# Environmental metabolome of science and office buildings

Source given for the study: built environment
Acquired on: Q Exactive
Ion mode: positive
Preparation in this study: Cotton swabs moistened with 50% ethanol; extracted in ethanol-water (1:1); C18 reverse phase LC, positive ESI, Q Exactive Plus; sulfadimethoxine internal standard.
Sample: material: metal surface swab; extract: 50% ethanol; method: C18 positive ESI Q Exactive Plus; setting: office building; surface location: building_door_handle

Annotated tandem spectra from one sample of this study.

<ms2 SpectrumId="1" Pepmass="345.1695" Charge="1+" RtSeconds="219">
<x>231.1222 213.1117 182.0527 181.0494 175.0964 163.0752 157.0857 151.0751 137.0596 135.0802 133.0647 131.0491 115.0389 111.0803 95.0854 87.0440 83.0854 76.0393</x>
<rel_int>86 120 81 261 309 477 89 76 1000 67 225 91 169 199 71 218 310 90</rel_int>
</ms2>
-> The ion is C20H25O5+. Confidence 1.00.
Peaks: 231.1222 C11H19O5+ (loss of C9H6) | 213.1117 C11H17O4+ (loss of C9H8O) | 181.0494 C9H9O4+ (loss of C11H16O) | 175.0964 C8H15O4+ (loss of C12H10O) | 163.0752 C10H11O2+ (loss of C10H14O3) | 157.0857 C8H13O3+ (loss of C12H12O2) | 151.0751 C9H11O2+ (loss of C11H14O3) | 137.0596 C8H9O2+ | 135.0802 C9H11O+ | 133.0647 C9H9O+ | 131.0491 C9H7O+ | 115.0389 C5H7O3+ | 111.0803 C7H11O+ | 95.0854 C7H11+ | 87.0440 C4H7O2+ | 83.0854 C6H11+

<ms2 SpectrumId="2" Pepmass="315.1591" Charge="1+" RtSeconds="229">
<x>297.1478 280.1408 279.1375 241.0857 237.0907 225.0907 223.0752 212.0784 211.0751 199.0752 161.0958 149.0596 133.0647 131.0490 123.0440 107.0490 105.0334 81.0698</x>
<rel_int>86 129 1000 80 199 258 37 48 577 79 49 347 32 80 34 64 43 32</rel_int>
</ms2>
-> The ion is C19H23O4+. Confidence 1.00.
Peaks: 297.1478 C19H21O3+ (loss of H2O) | 279.1375 C19H19O2+ (loss of 2 H2O) | 241.0857 C15H13O3+ (loss of C4H10O) | 237.0907 C16H13O2+ (loss of C3H10O2) | 225.0907 C15H13O2+ (loss of C4H10O2) | 211.0751 C14H11O2+ (loss of C5H12O2) | 199.0752 C13H11O2+ (loss of C6H12O2) | 161.0958 C11H13O+ (loss of C8H10O3) | 149.0596 C9H9O2+ (loss of C10H14O2) | 131.0490 C9H7O+ (loss of C10H16O3) | 107.0490 C7H7O+ | 105.0334 C7H5O+

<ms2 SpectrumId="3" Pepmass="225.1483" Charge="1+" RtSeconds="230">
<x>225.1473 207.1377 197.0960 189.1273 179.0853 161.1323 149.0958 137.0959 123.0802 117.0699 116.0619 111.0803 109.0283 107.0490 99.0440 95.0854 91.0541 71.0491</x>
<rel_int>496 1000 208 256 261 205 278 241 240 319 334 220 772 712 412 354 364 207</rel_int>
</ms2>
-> The ion is C13H21O3+. Confidence 1.00.
Peaks: 225.1473 precursor | 207.1377 C13H19O2+ (loss of H2O) | 189.1273 C13H17O+ (loss of 2 H2O) | 161.1323 C12H17+ (loss of CH2O2 + H2O) | 149.0958 C10H13O+ (loss of C3H8O2) | 137.0959 C9H13O+ (loss of C4H8O2) | 123.0802 C8H11O+ (loss of C5H10O2) | 117.0699 C9H9+ (loss of C4H12O3) | 116.0619 C9H8+• | 111.0803 C7H11O+ (loss of C6H10O2) | 109.0283 C6H5O2+ (loss of C7H16O) | 107.0490 C7H7O+ (loss of C6H14O2) | 99.0440 C5H7O2+ (loss of C8H14O) | 95.0854 C7H11+ (loss of C6H10O3) | 91.0541 C7H7+ (loss of C6H14O3) | 71.0491 C4H7O+ (loss of C9H14O2)

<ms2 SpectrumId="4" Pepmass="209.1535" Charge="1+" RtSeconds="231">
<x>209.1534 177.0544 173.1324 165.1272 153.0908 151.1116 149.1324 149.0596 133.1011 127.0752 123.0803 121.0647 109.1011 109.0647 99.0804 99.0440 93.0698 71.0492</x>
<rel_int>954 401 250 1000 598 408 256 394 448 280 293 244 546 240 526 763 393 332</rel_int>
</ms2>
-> The ion is C13H21O2+. Confidence 1.00.
Peaks: 209.1534 precursor | 173.1324 C13H17+ (loss of 2 H2O) | 165.1272 C11H17O+ (loss of C2H4O) | 153.0908 C9H13O2+ (loss of C4H8) | 151.1116 C10H15O+ (loss of C3H6O) | 149.1324 C11H17+ (loss of C2H4O2) | 133.1011 C10H13+ (loss of C3H8O2) | 127.0752 C7H11O2+ (loss of C6H10) | 123.0803 C8H11O+ (loss of C5H10O) | 121.0647 C8H9O+ (loss of C5H12O) | 109.1011 C8H13+ (loss of C5H8O2) | 109.0647 C7H9O+ (loss of C6H12O) | 99.0804 C6H11O+ (loss of C7H10O) | 99.0440 C5H7O2+ (loss of C8H14) | 93.0698 C7H9+ (loss of C6H12O2) | 71.0492 C4H7O+ (loss of C9H14O)

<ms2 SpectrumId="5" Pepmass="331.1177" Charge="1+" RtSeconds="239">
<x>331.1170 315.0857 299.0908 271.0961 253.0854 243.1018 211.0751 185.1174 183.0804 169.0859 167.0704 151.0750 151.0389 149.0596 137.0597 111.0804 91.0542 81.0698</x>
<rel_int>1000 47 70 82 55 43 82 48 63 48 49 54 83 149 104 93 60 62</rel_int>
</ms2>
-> The ion is C18H19O6+. Confidence 0.97.
Peaks: 331.1170 precursor | 315.0857 C17H15O6+ (loss of CH4) | 299.0908 C17H15O5+ (loss of CH4O) | 271.0961 C16H15O4+ (loss of C2H4O2) | 253.0854 C16H13O3+ (loss of C2H6O3) | 243.1018 C15H15O3+ (loss of C3H4O3) | 211.0751 C14H11O2+ (loss of C4H8O4) | 183.0804 C13H11O+ (loss of C5H8O5) | 169.0859 C9H13O3+ (loss of C9H6O3) | 167.0704 C9H11O3+ (loss of C9H8O3) | 151.0750 C9H11O2+ (loss of C9H8O4) | 151.0389 C8H7O3+ (loss of C10H12O3) | 149.0596 C9H9O2+ (loss of C9H10O4) | 137.0597 C8H9O2+ (loss of C10H10O4) | 111.0804 C7H11O+ | 91.0542 C7H7+ | 81.0698 C6H9+

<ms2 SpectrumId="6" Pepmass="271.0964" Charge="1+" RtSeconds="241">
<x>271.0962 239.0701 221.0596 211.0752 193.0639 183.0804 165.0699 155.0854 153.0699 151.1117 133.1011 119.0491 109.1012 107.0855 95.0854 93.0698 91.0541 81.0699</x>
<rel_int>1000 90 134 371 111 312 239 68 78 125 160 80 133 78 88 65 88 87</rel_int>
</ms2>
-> The ion is C16H15O4+. Confidence 1.00.
Peaks: 271.0962 precursor | 239.0701 C15H11O3+ (loss of CH4O) | 221.0596 C15H9O2+ (loss of CH6O2) | 211.0752 C14H11O2+ (loss of C2H4O2) | 193.0639 C14H9O+ (loss of C2H6O3) | 183.0804 C13H11O+ (loss of C3H4O3) | 165.0699 C13H9+ (loss of C3H6O4) | 155.0854 C12H11+ (loss of C4H4O4) | 153.0699 C12H9+ (loss of C4H6O4) | 119.0491 C8H7O+ (loss of C8H8O3) | 107.0855 C8H11+ (loss of C8H4O4) | 93.0698 C7H9+ (loss of C9H6O4) | 91.0541 C7H7+ (loss of C9H8O4) | 81.0699 C6H9+ (loss of C10H6O4)

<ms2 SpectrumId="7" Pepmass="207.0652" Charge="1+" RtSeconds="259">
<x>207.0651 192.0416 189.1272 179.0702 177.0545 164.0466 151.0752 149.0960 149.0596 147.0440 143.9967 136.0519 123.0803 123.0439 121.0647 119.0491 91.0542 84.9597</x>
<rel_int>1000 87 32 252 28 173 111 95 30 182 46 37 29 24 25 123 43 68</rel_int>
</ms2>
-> The ion is C11H11O4+. Confidence 1.00.
Peaks: 207.0651 precursor | 192.0416 C10H8O4+• | 179.0702 C10H11O3+ (loss of CO) | 177.0545 C10H9O3+ (loss of CH2O) | 164.0466 C9H8O3+• | 151.0752 C9H11O2+ (loss of C2O2) | 149.0596 C9H9O2+ (loss of C2H2O2) | 147.0440 C9H7O2+ (loss of C2H4O2) | 136.0519 C8H8O2+• | 123.0803 C8H11O+ (loss of C3O3) | 123.0439 C7H7O2+ (loss of C4H4O2) | 121.0647 C8H9O+ (loss of C3H2O3) | 119.0491 C8H7O+ (loss of C3H4O3) | 91.0542 C7H7+ (loss of C4H4O4)

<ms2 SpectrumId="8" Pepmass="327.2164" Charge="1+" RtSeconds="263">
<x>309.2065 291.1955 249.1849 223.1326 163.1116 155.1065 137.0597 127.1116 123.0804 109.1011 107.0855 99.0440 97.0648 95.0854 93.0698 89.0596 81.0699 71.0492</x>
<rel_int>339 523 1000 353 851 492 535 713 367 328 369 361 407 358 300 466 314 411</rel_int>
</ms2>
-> The ion is C18H31O5+. Confidence 0.93.
Peaks: 309.2065 C18H29O4+ (loss of H2O) | 291.1955 C18H27O3+ (loss of 2 H2O) | 249.1849 C16H25O2+ (loss of C2H6O3) | 223.1326 C13H19O3+ (loss of C5H12O2) | 163.1116 C11H15O+ (loss of C7H16O4) | 155.1065 C9H15O2+ (loss of C9H16O3) | 137.0597 C8H9O2+ (loss of C10H22O3) | 127.1116 C8H15O+ | 123.0804 C8H11O+ | 109.1011 C8H13+ | 107.0855 C8H11+ | 99.0440 C5H7O2+ | 97.0648 C6H9O+ | 95.0854 C7H11+ | 93.0698 C7H9+ | 81.0699 C6H9+ | 71.0492 C4H7O+

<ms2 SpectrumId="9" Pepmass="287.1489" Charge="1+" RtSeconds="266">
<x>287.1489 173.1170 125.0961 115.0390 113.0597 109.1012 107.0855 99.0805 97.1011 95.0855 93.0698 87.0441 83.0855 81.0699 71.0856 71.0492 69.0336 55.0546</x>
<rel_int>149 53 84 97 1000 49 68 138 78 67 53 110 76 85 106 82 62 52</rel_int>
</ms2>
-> Tentative composition C14H23O6+. Confidence 0.84.
Peaks: 287.1489 precursor | 173.1170 C9H17O3+ (loss of C5H6O3) | 125.0961 C8H13O+ (loss of C6H10O5) | 115.0390 C5H7O3+ (loss of C9H16O3) | 113.0597 C6H9O2+ (loss of C8H14O4) | 109.1012 C8H13+ (loss of C6H10O6) | 107.0855 C8H11+ (loss of C6H12O6) | 99.0805 C6H11O+ (loss of C8H12O5) | 97.1011 C7H13+ (loss of C7H10O6) | 95.0855 C7H11+ (loss of C7H12O6) | 93.0698 C7H9+ (loss of C7H14O6) | 87.0441 C4H7O2+ | 83.0855 C6H11+ | 81.0699 C6H9+ | 71.0856 C5H11+ | 71.0492 C4H7O+ | 69.0336 C4H5O+ | 55.0546 C4H7+

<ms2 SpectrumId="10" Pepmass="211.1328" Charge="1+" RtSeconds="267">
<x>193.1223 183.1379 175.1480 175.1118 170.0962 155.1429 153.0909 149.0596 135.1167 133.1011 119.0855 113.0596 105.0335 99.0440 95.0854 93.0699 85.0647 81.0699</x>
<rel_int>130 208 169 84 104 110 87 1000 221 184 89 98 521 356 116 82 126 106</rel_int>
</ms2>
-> The ion is C12H19O3+. Confidence 1.00.
Peaks: 193.1223 C12H17O2+ (loss of H2O) | 183.1379 C11H19O2+ (loss of CO) | 175.1118 C12H15O+ (loss of 2 H2O) | 155.1429 C10H19O+ (loss of C2O2) | 153.0909 C9H13O2+ (loss of C3H6O) | 149.0596 C9H9O2+ (loss of C3H10O) | 135.1167 C10H15+ (loss of C2H4O3) | 133.1011 C10H13+ (loss of C2H6O3) | 119.0855 C9H11+ (loss of C3H8O3) | 113.0596 C6H9O2+ (loss of C6H10O) | 105.0335 C7H5O+ (loss of C5H14O2) | 99.0440 C5H7O2+ (loss of C7H12O) | 95.0854 C7H11+ (loss of C5H8O3) | 93.0699 C7H9+ (loss of C5H10O3) | 85.0647 C5H9O+ (loss of C7H10O2) | 81.0699 C6H9+ (loss of C6H10O3)

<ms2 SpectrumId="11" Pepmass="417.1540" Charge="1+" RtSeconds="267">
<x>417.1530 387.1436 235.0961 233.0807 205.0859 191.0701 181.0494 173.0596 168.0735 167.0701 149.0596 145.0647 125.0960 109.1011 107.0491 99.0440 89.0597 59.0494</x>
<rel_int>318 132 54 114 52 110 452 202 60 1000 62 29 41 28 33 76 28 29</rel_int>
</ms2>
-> The ion is C22H25O8+. Likely class: Furanoid lignans. Confidence 1.00.
Peaks: 417.1530 precursor | 387.1436 C21H23O7+ (loss of CH2O) | 235.0961 C13H15O4+ (loss of C9H10O4) | 233.0807 C13H13O4+ (loss of C9H12O4) | 205.0859 C12H13O3+ | 191.0701 C11H11O3+ | 181.0494 C9H9O4+ | 173.0596 C11H9O2+ | 167.0701 C9H11O3+ | 149.0596 C9H9O2+ | 125.0960 C8H13O+ | 99.0440 C5H7O2+

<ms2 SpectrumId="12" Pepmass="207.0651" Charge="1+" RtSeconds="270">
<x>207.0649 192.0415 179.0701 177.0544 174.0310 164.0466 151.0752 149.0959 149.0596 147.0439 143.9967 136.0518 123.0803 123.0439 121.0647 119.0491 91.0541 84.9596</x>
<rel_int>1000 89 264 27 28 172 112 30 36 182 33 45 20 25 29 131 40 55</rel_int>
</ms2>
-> The ion is C11H11O4+. Confidence 1.00.
Peaks: 207.0649 precursor | 192.0415 C10H8O4+• | 179.0701 C10H11O3+ (loss of CO) | 177.0544 C10H9O3+ (loss of CH2O) | 174.0310 C10H6O3+• | 164.0466 C9H8O3+• | 151.0752 C9H11O2+ (loss of C2O2) | 149.0596 C9H9O2+ (loss of C2H2O2) | 147.0439 C9H7O2+ (loss of C2H4O2) | 136.0518 C8H8O2+• | 123.0803 C8H11O+ (loss of C3O3) | 123.0439 C7H7O2+ (loss of C4H4O2) | 121.0647 C8H9O+ (loss of C3H2O3) | 119.0491 C8H7O+ (loss of C3H4O3) | 91.0541 C7H7+ (loss of C4H4O4)

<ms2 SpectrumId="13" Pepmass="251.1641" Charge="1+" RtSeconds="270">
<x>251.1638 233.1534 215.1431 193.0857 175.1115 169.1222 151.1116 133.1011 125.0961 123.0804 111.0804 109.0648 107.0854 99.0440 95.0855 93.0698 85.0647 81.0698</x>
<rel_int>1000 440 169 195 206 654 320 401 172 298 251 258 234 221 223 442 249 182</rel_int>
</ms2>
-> The ion is C15H23O3+. Confidence 1.00.
Peaks: 251.1638 precursor | 233.1534 C15H21O2+ (loss of H2O) | 215.1431 C15H19O+ (loss of 2 H2O) | 193.0857 C11H13O3+ (loss of C4H10) | 175.1115 C12H15O+ (loss of C3H8O2) | 169.1222 C10H17O2+ (loss of C5H6O) | 151.1116 C10H15O+ (loss of C5H8O2) | 133.1011 C10H13+ (loss of C5H10O3) | 125.0961 C8H13O+ (loss of C7H10O2) | 123.0804 C8H11O+ (loss of C7H12O2) | 111.0804 C7H11O+ (loss of C8H12O2) | 109.0648 C7H9O+ (loss of C8H14O2) | 107.0854 C8H11+ (loss of C7H12O3) | 99.0440 C5H7O2+ (loss of C10H16O) | 95.0855 C7H11+ (loss of C8H12O3) | 93.0698 C7H9+ (loss of C8H14O3) | 85.0647 C5H9O+ (loss of C10H14O2) | 81.0698 C6H9+ (loss of C9H14O3)

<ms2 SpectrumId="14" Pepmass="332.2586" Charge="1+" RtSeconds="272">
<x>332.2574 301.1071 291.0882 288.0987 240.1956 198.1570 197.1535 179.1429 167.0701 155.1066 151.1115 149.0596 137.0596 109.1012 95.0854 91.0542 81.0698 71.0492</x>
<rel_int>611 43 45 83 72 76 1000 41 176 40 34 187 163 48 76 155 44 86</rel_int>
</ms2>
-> The ion is C21H34NO2+. Confidence 0.98.
Peaks: 332.2574 precursor | 240.1956 C14H26NO2+ (loss of C7H8) | 197.1535 C12H21O2+ (loss of C9H13N) | 179.1429 C12H19O+ (loss of C9H15NO) | 149.0596 C9H9O2+ (loss of C12H25N) | 137.0596 C8H9O2+ (loss of C13H25N) | 109.1012 C8H13+ | 95.0854 C7H11+ | 91.0542 C7H7+ | 81.0698 C6H9+ | 71.0492 C4H7O+

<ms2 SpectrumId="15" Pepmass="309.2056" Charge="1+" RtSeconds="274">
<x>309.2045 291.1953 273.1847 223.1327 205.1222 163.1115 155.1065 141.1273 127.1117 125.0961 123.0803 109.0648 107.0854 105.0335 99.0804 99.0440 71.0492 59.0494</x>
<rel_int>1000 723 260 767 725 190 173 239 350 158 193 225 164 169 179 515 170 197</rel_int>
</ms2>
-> The ion is C18H29O4+. Confidence 0.99.
Peaks: 309.2045 precursor | 291.1953 C18H27O3+ (loss of H2O) | 273.1847 C18H25O2+ (loss of 2 H2O) | 223.1327 C13H19O3+ (loss of C5H10O) | 205.1222 C13H17O2+ (loss of C5H12O2) | 163.1115 C11H15O+ (loss of C7H14O3) | 155.1065 C9H15O2+ (loss of C9H14O2) | 141.1273 C9H17O+ (loss of C9H12O3) | 127.1117 C8H15O+ (loss of C10H14O3) | 125.0961 C8H13O+ (loss of C10H16O3) | 123.0803 C8H11O+ (loss of C10H18O3) | 109.0648 C7H9O+ | 107.0854 C8H11+ | 105.0335 C7H5O+ | 99.0804 C6H11O+ | 99.0440 C5H7O2+ | 71.0492 C4H7O+ | 59.0494 C3H7O+

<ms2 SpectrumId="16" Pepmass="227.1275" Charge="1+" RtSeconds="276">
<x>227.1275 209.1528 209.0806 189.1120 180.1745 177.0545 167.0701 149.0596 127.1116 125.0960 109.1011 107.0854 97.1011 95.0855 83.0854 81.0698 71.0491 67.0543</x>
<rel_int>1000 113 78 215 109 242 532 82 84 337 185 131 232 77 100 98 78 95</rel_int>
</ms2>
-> The ion is C12H19O4+. May be an in-source fragment. Confidence 0.99.
Peaks: 227.1275 precursor | 189.1120 C9H17O4+ (loss of C3H2) | 167.0701 C9H11O3+ (loss of C3H8O) | 149.0596 C9H9O2+ (loss of C3H10O2) | 127.1116 C8H15O+ (loss of C4H4O3) | 125.0960 C8H13O+ (loss of C4H6O3) | 109.1011 C8H13+ (loss of C4H6O4) | 107.0854 C8H11+ (loss of C4H8O4) | 97.1011 C7H13+ (loss of C5H6O4) | 95.0855 C7H11+ (loss of C5H8O4) | 83.0854 C6H11+ (loss of C6H8O4) | 81.0698 C6H9+ (loss of C6H10O4) | 71.0491 C4H7O+ (loss of C8H12O3) | 67.0543 C5H7+ (loss of C7H12O4)

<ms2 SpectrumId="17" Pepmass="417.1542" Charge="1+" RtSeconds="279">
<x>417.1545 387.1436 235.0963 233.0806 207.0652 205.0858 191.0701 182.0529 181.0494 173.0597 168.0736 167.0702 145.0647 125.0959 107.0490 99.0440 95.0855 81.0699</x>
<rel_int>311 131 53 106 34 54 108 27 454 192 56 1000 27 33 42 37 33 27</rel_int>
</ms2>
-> The ion is C22H25O8+. Confidence 1.00.
Peaks: 417.1545 precursor | 387.1436 C21H23O7+ (loss of CH2O) | 235.0963 C13H15O4+ (loss of C9H10O4) | 233.0806 C13H13O4+ (loss of C9H12O4) | 205.0858 C12H13O3+ | 191.0701 C11H11O3+ | 181.0494 C9H9O4+ | 173.0597 C11H9O2+ | 167.0702 C9H11O3+ | 107.0490 C7H7O+

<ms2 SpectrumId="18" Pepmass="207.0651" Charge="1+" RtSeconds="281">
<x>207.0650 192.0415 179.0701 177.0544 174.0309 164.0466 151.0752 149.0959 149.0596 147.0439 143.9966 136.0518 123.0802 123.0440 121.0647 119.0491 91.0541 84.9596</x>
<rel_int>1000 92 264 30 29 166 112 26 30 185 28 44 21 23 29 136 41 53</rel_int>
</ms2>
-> Ion C11H11O4+, likely [M+H]+ of C11H10O4; structure open. Confidence 0.97.
Peaks: 207.0650 precursor | 192.0415 C10H8O4+• | 179.0701 C10H11O3+ (loss of CO) | 177.0544 C10H9O3+ (loss of CH2O) | 174.0309 C10H6O3+• | 164.0466 C9H8O3+• | 151.0752 C9H11O2+ (loss of C2O2) | 149.0596 C9H9O2+ (loss of C2H2O2) | 147.0439 C9H7O2+ (loss of C2H4O2) | 136.0518 C8H8O2+• | 123.0802 C8H11O+ (loss of C3O3) | 123.0440 C7H7O2+ (loss of C4H4O2) | 121.0647 C8H9O+ (loss of C3H2O3) | 119.0491 C8H7O+ (loss of C3H4O3) | 91.0541 C7H7+ (loss of C4H4O4)

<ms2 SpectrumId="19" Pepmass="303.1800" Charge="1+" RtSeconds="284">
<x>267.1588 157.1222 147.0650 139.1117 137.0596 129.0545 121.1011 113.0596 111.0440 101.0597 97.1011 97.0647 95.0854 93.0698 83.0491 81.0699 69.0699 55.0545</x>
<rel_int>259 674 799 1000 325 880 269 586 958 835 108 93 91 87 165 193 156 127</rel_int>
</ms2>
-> The ion is C15H27O6+. Confidence 1.00.
Peaks: 267.1588 C15H23O4+ (loss of 2 H2O) | 157.1222 C9H17O2+ (loss of C6H10O4) | 147.0650 C6H11O4+ (loss of C9H16O2) | 139.1117 C9H15O+ (loss of C6H12O5) | 137.0596 C8H9O2+ (loss of C7H18O4) | 129.0545 C6H9O3+ (loss of C9H18O3) | 121.1011 C9H13+ (loss of C6H14O6) | 113.0596 C6H9O2+ (loss of C9H18O4) | 111.0440 C6H7O2+ (loss of C9H20O4) | 101.0597 C5H9O2+ | 97.1011 C7H13+ | 97.0647 C6H9O+ | 95.0854 C7H11+ | 93.0698 C7H9+ | 83.0491 C5H7O+ | 81.0699 C6H9+ | 69.0699 C5H9+ | 55.0545 C4H7+

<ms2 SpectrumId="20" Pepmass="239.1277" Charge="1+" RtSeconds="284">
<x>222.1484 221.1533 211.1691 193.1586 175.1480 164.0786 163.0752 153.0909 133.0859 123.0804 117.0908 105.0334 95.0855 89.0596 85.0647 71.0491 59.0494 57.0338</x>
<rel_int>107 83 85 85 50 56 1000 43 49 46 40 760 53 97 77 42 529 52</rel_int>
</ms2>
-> Ion C13H19O4+, likely [M+H]+ of C13H18O4; structure open. Confidence 0.98.
Chance of each structure for C13H18O4 [M+H]+: 1-(2-hydroxypropoxy)propan-2-yl benzoate, CC(O)COCC(C)OC(=O)c1ccccc1 (10%) | other (90%)
Peaks: 163.0752 C10H11O2+ (loss of C3H8O2) | 153.0909 C9H13O2+ (loss of C4H6O2) | 133.0859 C6H13O3+ (loss of C7H6O) | 123.0804 C8H11O+ (loss of C5H8O3) | 105.0334 C7H5O+ (loss of C6H14O3) | 95.0855 C7H11+ (loss of C6H8O4) | 89.0596 C4H9O2+ (loss of C9H10O2) | 85.0647 C5H9O+ (loss of C8H10O3) | 71.0491 C4H7O+ (loss of C9H12O3) | 59.0494 C3H7O+ (loss of C10H12O3) | 57.0338 C3H5O+ (loss of C10H14O3)

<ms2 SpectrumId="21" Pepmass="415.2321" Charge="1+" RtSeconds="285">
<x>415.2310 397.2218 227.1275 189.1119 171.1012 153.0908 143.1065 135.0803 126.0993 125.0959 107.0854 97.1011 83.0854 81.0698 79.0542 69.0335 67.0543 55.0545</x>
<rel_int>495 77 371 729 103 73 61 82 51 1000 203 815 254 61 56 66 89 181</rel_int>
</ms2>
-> The ion is C21H35O8+. Confidence 0.94.
Peaks: 415.2310 precursor | 397.2218 C21H33O7+ (loss of H2O) | 227.1275 C12H19O4+ (loss of C9H16O4) | 189.1119 C9H17O4+ | 171.1012 C9H15O3+ | 153.0908 C9H13O2+ | 143.1065 C8H15O2+ | 135.0803 C9H11O+ | 125.0959 C8H13O+ | 107.0854 C8H11+ | 97.1011 C7H13+ | 83.0854 C6H11+ | 81.0698 C6H9+ | 79.0542 C6H7+ | 69.0335 C4H5O+ | 67.0543 C5H7+ | 55.0545 C4H7+

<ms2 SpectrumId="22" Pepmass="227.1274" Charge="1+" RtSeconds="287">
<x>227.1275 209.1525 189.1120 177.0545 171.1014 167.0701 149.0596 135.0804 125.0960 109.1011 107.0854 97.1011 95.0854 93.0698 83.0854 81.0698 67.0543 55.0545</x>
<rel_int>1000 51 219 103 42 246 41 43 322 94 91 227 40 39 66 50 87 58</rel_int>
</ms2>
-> The ion is C12H19O4+. May be an in-source fragment. Confidence 0.99.
Peaks: 227.1275 precursor | 189.1120 C9H17O4+ (loss of C3H2) | 171.1014 C9H15O3+ (loss of C3H4O) | 167.0701 C9H11O3+ (loss of C3H8O) | 149.0596 C9H9O2+ (loss of C3H10O2) | 135.0804 C9H11O+ (loss of C3H8O3) | 125.0960 C8H13O+ (loss of C4H6O3) | 109.1011 C8H13+ (loss of C4H6O4) | 107.0854 C8H11+ (loss of C4H8O4) | 97.1011 C7H13+ (loss of C5H6O4) | 95.0854 C7H11+ (loss of C5H8O4) | 93.0698 C7H9+ (loss of C5H10O4) | 83.0854 C6H11+ (loss of C6H8O4) | 81.0698 C6H9+ (loss of C6H10O4) | 67.0543 C5H7+ (loss of C7H12O4) | 55.0545 C4H7+ (loss of C8H12O4)

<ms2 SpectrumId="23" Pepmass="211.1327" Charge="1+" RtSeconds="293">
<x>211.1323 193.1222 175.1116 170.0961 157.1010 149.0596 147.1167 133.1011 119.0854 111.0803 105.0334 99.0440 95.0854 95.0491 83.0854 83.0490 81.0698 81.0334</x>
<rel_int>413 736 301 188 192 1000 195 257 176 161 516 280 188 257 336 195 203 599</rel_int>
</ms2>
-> The ion is C12H19O3+. Confidence 1.00.
Peaks: 211.1323 precursor | 193.1222 C12H17O2+ (loss of H2O) | 175.1116 C12H15O+ (loss of 2 H2O) | 157.1010 C12H13+ (loss of 3 H2O) | 149.0596 C9H9O2+ (loss of C3H10O) | 147.1167 C11H15+ (loss of CH2O2 + H2O) | 133.1011 C10H13+ (loss of C2H6O3) | 119.0854 C9H11+ (loss of C3H8O3) | 111.0803 C7H11O+ (loss of C5H8O2) | 105.0334 C7H5O+ (loss of C5H14O2) | 99.0440 C5H7O2+ (loss of C7H12O) | 95.0854 C7H11+ (loss of C5H8O3) | 95.0491 C6H7O+ (loss of C6H12O2) | 83.0854 C6H11+ (loss of C6H8O3) | 83.0490 C5H7O+ (loss of C7H12O2) | 81.0698 C6H9+ (loss of C6H10O3) | 81.0334 C5H5O+ (loss of C7H14O2)

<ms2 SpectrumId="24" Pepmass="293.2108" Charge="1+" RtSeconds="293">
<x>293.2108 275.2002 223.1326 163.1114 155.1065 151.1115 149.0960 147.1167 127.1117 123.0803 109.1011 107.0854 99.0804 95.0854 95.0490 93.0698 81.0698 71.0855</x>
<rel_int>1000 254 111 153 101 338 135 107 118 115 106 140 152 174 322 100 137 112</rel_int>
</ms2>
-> The ion is C18H29O3+. Confidence 1.00.
Peaks: 293.2108 precursor | 275.2002 C18H27O2+ (loss of H2O) | 223.1326 C13H19O3+ (loss of C5H10) | 163.1114 C11H15O+ (loss of C7H14O2) | 155.1065 C9H15O2+ (loss of C9H14O) | 151.1115 C10H15O+ (loss of C8H14O2) | 149.0960 C10H13O+ (loss of C8H16O2) | 147.1167 C11H15+ (loss of C7H14O3) | 127.1117 C8H15O+ (loss of C10H14O2) | 123.0803 C8H11O+ (loss of C10H18O2) | 109.1011 C8H13+ (loss of C10H16O3) | 107.0854 C8H11+ (loss of C10H18O3) | 99.0804 C6H11O+ (loss of C12H18O2) | 95.0854 C7H11+ (loss of C11H18O3) | 95.0490 C6H7O+ (loss of C12H22O2) | 93.0698 C7H9+ | 81.0698 C6H9+ | 71.0855 C5H11+

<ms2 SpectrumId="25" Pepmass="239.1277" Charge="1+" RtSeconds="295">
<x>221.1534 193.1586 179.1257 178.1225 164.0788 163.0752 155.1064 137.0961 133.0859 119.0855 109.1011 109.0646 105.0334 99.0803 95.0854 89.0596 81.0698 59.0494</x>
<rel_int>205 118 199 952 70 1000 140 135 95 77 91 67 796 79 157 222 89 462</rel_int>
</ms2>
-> Ion C13H19O4+, likely [M+H]+ of C13H18O4; structure open. Confidence 0.93.
Peaks: 163.0752 C10H11O2+ (loss of C3H8O2) | 155.1064 C9H15O2+ (loss of C4H4O2) | 137.0961 C9H13O+ (loss of C4H6O3) | 133.0859 C6H13O3+ (loss of C7H6O) | 119.0855 C9H11+ (loss of C4H8O4) | 109.1011 C8H13+ (loss of C5H6O4) | 109.0646 C7H9O+ (loss of C6H10O3) | 105.0334 C7H5O+ (loss of C6H14O3) | 99.0803 C6H11O+ (loss of C7H8O3) | 95.0854 C7H11+ (loss of C6H8O4) | 89.0596 C4H9O2+ (loss of C9H10O2) | 81.0698 C6H9+ (loss of C7H10O4) | 59.0494 C3H7O+ (loss of C10H12O3)

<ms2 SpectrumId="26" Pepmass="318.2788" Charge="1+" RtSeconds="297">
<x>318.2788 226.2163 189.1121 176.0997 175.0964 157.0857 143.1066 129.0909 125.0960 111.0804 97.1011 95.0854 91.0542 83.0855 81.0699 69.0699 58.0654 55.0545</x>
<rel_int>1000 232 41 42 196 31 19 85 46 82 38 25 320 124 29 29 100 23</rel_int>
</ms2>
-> Ion C21H36NO+, likely [M]+ of C21H36NO; structure open. Confidence 0.93.
Chance of each structure for C21H36NO [M]+: CC(=O)CCCCCCCCCC[N+](C)(C)Cc1ccccc1 (in silico) (22%) | other (78%)
Peaks: 318.2788 precursor | 226.2163 C14H28NO+ (loss of C7H8) | 125.0960 C8H13O+ (loss of C13H23N) | 111.0804 C7H11O+ | 97.1011 C7H13+ | 95.0854 C7H11+ | 91.0542 C7H7+ | 83.0855 C6H11+ | 81.0699 C6H9+ | 69.0699 C5H9+ | 58.0654 C3H8N+ | 55.0545 C4H7+

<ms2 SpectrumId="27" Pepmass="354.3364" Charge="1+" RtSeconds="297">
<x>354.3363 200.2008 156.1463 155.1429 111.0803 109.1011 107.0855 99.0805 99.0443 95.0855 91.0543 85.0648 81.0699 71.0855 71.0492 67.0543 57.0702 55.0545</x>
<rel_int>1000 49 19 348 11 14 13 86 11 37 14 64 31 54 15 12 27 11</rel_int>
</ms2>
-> Tentative composition C22H44NO2+. Confidence 0.56.
Peaks: 354.3363 precursor | 200.2008 C12H26NO+ (loss of C10H18O) | 155.1429 C10H19O+ (loss of C12H25NO) | 109.1011 C8H13+ | 99.0805 C6H11O+ | 95.0855 C7H11+ | 85.0648 C5H9O+ | 81.0699 C6H9+ | 71.0855 C5H11+ | 71.0492 C4H7O+ | 57.0702 C4H9+

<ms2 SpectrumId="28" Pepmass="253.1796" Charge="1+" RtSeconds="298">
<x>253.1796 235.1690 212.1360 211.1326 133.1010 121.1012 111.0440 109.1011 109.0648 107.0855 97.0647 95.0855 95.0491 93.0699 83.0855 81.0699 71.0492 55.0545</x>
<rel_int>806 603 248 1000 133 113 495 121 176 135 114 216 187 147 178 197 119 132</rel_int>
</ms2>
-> Ion C15H25O3+, likely [M+H]+ of C15H24O3; structure open. Confidence 0.84.
Chance of each structure for C15H24O3 [M+H]+: 3-Methyl-5-propyl-2-furanheptanoic acid, CCCc1cc(C)c(CCCCCCC(=O)O)o1 (7%) | 9-(3,5-dimethylfuran-2-yl)-nonanoic acid, Cc1cc(C)c(CCCCCCCCC(=O)O)o1 (7%) | other (86%)
Peaks: 253.1796 precursor | 235.1690 C15H23O2+ (loss of H2O) | 211.1326 C12H19O3+ (loss of C3H6) | 133.1010 C10H13+ (loss of C5H12O3) | 121.1012 C9H13+ (loss of C6H12O3) | 111.0440 C6H7O2+ (loss of C9H18O) | 109.1011 C8H13+ (loss of C7H12O3) | 109.0648 C7H9O+ (loss of C8H16O2) | 107.0855 C8H11+ (loss of C7H14O3) | 97.0647 C6H9O+ (loss of C9H16O2) | 95.0855 C7H11+ (loss of C8H14O3) | 95.0491 C6H7O+ (loss of C9H18O2) | 93.0699 C7H9+ (loss of C8H16O3) | 83.0855 C6H11+ (loss of C9H14O3) | 81.0699 C6H9+ (loss of C9H16O3) | 71.0492 C4H7O+ (loss of C11H18O2) | 55.0545 C4H7+ (loss of C11H18O3)

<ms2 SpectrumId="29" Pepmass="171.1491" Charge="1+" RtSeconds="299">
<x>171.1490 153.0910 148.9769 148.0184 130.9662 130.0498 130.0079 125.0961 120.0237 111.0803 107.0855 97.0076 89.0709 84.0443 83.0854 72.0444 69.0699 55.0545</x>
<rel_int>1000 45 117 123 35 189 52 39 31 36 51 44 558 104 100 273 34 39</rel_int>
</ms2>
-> Ion C9H19N2O+, likely [M+H]+ of C9H18N2O; structure open. Confidence 0.90.
Chance of each structure for C9H18N2O [M+H]+: 3-Cyclohexyl-1,1-dimethylurea, CN(C)C(=O)NC1CCCCC1 (14%) | other (86%)
Peaks: 171.1490 precursor | 125.0961 C8H13O+ (loss of CH6N2) | 111.0803 C7H11O+ (loss of C2H8N2) | 107.0855 C8H11+ (loss of CH8N2O) | 89.0709 C3H9N2O+ (loss of C6H10) | 84.0443 C4H6NO+ (loss of C5H13N) | 83.0854 C6H11+ (loss of C3H8N2O) | 72.0444 C3H6NO+ (loss of C6H13N) | 69.0699 C5H9+ (loss of C4H10N2O) | 55.0545 C4H7+ (loss of C5H12N2O)
